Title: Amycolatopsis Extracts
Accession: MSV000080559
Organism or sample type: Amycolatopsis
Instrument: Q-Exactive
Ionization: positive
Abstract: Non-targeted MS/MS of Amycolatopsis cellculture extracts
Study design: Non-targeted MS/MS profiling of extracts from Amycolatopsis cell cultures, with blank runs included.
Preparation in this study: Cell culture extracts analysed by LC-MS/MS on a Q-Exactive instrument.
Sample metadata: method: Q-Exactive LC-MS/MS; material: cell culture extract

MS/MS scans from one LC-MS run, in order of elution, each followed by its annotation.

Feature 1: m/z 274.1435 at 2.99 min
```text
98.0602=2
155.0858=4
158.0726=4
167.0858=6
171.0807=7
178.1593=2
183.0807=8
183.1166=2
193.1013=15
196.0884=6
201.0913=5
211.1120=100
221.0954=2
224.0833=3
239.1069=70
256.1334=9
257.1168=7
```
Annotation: Composition C16H20NO3+; not identified further. Estimated probability 1.00.
Annotated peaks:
  155.0858 = C12H11+
  167.0858 = C13H11+
  171.0807 = C12H11O+
  183.0807 = C13H11O+ (C3H9NO2 lost)
  193.1013 = C15H13+ (CH7NO3 lost)
  201.0913 = C13H13O2+ (C3H7NO lost)
  211.1120 = C15H15O+ (CH5NO2 lost)
  239.1069 = C16H15O2+ (H2O + NH3 lost)
  256.1334 = C16H18NO2+ (H2O lost)
  257.1168 = C16H17O3+ (NH3 lost)

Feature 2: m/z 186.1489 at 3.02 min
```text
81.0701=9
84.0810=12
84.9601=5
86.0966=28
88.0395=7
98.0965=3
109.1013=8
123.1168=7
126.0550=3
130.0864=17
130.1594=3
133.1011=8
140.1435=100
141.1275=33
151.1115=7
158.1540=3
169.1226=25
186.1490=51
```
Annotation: Composition C10H20NO2+; not identified further. Estimated probability 1.00.
Annotated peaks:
  81.0701 = C6H9+
  84.0810 = C5H10N+
  86.0966 = C5H12N+
  88.0395 = C3H6NO2+ (C7H14 lost)
  109.1013 = C8H13+ (C2H7NO2 lost)
  123.1168 = C9H15+ (CH5NO2 lost)
  130.0864 = C6H12NO2+ (C4H8 lost)
  133.1011 = C10H13+ (2 H2O + NH3 lost)
  140.1435 = C9H18N+ (CH2O2 lost)
  141.1275 = C9H17O+ (CH3NO lost)
  151.1115 = C10H15O+ (H2O + NH3 lost)
  169.1226 = C10H17O2+ (NH3 lost)
  186.1490 = C10H20NO2+ precursor

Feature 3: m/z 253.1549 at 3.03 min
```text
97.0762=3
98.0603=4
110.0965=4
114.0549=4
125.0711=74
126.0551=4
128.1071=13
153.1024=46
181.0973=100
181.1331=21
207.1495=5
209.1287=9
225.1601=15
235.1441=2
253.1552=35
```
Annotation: Composition C13H21N2O3+; not identified further. Class: Carboxylic acids and derivatives. Estimated probability 0.97.
Annotated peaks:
  114.0549 = C5H8NO2+
  125.0711 = C6H9N2O+
  126.0551 = C6H8NO2+
  128.1071 = C7H14NO+
  153.1024 = C8H13N2O+
  181.0973 = C9H13N2O2+ (C4H8O lost)
  181.1331 = C10H17N2O+ (C3H4O2 lost)
  207.1495 = C12H19N2O+ (CH2O2 lost)
  209.1287 = C11H17N2O2+ (C2H4O lost)
  225.1601 = C12H21N2O2+ (CO lost)
  253.1552 = C13H21N2O3+ precursor
